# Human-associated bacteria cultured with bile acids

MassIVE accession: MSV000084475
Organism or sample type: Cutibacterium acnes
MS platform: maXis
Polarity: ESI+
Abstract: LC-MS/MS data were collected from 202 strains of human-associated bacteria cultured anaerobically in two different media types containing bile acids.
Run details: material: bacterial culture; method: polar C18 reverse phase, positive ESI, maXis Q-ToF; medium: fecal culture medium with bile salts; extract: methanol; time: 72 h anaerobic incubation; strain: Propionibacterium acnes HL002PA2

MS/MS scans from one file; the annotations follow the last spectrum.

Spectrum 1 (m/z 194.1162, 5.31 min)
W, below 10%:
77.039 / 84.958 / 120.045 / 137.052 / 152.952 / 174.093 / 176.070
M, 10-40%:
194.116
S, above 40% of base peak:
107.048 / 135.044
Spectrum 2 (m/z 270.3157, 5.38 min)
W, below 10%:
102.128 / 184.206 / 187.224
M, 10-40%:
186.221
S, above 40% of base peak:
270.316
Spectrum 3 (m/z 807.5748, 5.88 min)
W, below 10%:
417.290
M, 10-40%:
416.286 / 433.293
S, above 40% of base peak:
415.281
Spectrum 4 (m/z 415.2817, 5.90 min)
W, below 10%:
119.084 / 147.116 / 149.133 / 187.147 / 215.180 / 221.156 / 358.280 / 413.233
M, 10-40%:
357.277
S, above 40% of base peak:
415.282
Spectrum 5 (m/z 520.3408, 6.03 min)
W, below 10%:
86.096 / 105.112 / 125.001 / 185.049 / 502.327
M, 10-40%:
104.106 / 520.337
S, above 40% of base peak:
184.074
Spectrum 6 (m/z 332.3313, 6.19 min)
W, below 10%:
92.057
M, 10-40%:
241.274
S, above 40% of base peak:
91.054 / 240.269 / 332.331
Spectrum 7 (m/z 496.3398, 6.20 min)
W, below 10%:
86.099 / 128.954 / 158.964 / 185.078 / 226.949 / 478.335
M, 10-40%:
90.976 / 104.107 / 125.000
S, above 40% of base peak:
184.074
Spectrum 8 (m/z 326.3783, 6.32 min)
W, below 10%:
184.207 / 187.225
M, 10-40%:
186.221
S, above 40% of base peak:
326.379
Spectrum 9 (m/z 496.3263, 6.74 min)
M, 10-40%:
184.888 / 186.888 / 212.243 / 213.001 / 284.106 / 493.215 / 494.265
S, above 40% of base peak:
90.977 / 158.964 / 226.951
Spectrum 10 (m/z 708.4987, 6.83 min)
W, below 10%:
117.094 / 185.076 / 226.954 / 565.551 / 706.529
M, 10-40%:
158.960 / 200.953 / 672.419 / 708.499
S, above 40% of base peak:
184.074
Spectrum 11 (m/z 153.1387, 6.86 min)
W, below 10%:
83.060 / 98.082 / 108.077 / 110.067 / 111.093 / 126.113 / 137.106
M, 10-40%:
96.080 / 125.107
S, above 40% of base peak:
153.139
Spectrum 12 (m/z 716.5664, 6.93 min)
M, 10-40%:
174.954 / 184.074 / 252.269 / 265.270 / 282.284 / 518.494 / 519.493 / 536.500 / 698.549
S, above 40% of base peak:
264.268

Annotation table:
1 (194.1162): Composition C11H16NO2+; not identified further.
Peaks: 77.039 C6H5+ (loss of C5H11NO2); 107.048 C7H7O+ (loss of C4H9NO); 120.045 C7H6NO+ (loss of C4H10O); 135.044 C8H7O2+ (loss of C3H9N); 194.116 C11H16NO2+ precursor
2 (270.3157): Composition C18H40N+; not identified further.
Peaks: 102.128 C6H16N+ (loss of C12H24); 184.206 C12H26N+ (loss of C6H14); 186.221 C12H28N+ (loss of C6H12); 270.316 C18H40N+ precursor
3 (807.5748): Composition C48H80NaO8+; not identified further. Class: Steroids and steroid derivatives.
Peaks: 415.281 C24H40NaO4+
4 (415.2817): Composition C24H40NaO4+; not identified further. Class: Steroids and steroid derivatives.
Peaks: 147.116 C11H15+; 149.133 C11H17+; 187.147 C14H19+; 215.180 C16H23+; 415.282 C24H40NaO4+ precursor
5 (520.3408): Lipid: LPC 18:2 (C26H50NO7P, [M+H]+).
Peaks: 86.096 C5H12N+; 125.001 C2H6O4P+; 184.074 C5H15NO4P+; 502.327 C26H49NO6P+ (loss of H2O); 520.337 C26H51NO7P+ precursor
6 (332.3313): [M]+ of C23H42N: Benzyl-dimethyl-tetradecylammonium, CCCCCCCCCCCCCC[N+](C)(C)Cc1ccccc1, or an isomer much like it. Class: Benzene and substituted derivatives.
Peaks: 91.054 C7H7+; 240.269 C16H34N+ (loss of C7H8); 332.331 C23H42N+ precursor
Possible structures for C23H42N [M]+ (probability): Benzyl-dimethyl-tetradecylammonium, CCCCCCCCCCCCCC[N+](C)(C)Cc1ccccc1, p=97%; none of these, p=3%
7 (496.3398): lysophosphatidylcholine; LPC 16:0; C24H50NO7P; [M+H]+. Branching and the place of the chain on the backbone are not determined.
Peaks: 104.107 C5H14NO+; 125.000 C2H6O4P+; 184.074 C5H15NO4P+
8 (326.3783): [M]+ of C22H48N: Didecyl-dimethylammonium, CCCCCCCCCC[N+](C)(C)CCCCCCCCCC, or an isomer much like it.
Peaks: 184.207 C12H26N+ (loss of C10H22); 186.221 C12H28N+ (loss of C10H20); 326.379 C22H48N+ precursor
Possible structures for C22H48N [M]+ (probability): Didecyl-dimethylammonium, CCCCCCCCCC[N+](C)(C)CCCCCCCCCC, p=96%; none of these, p=4%
9 (496.3263): No annotation.
10 (708.4987): [M+H]+ of PC O-32:6, C40H70NO7P (rule-based lipid annotation). Sum composition; the individual chains are not resolved.
Peaks: 184.074 C5H15NO4P+; 708.499 C40H71NO7P+ precursor
11 (153.1387): Composition C9H17N2+; not identified further.
Peaks: 83.060 C4H7N2+ (loss of C5H10); 96.080 C6H10N+ (loss of C3H7N); 125.107 C7H13N2+ (loss of C2H4); 137.106 C8H13N2+ (loss of CH4); 153.139 C9H17N2+ precursor
12 (716.5664): Lipid HexCer 34:1;O3 (C40H77NO9, [M+H]+); chains and positions are not fixed.
Peaks: 252.269 C17H34N+; 264.268 C18H34N+; 518.494 C34H64NO2+ (loss of C6H14O7); 519.493 C38H63+ (loss of C2H15NO9)
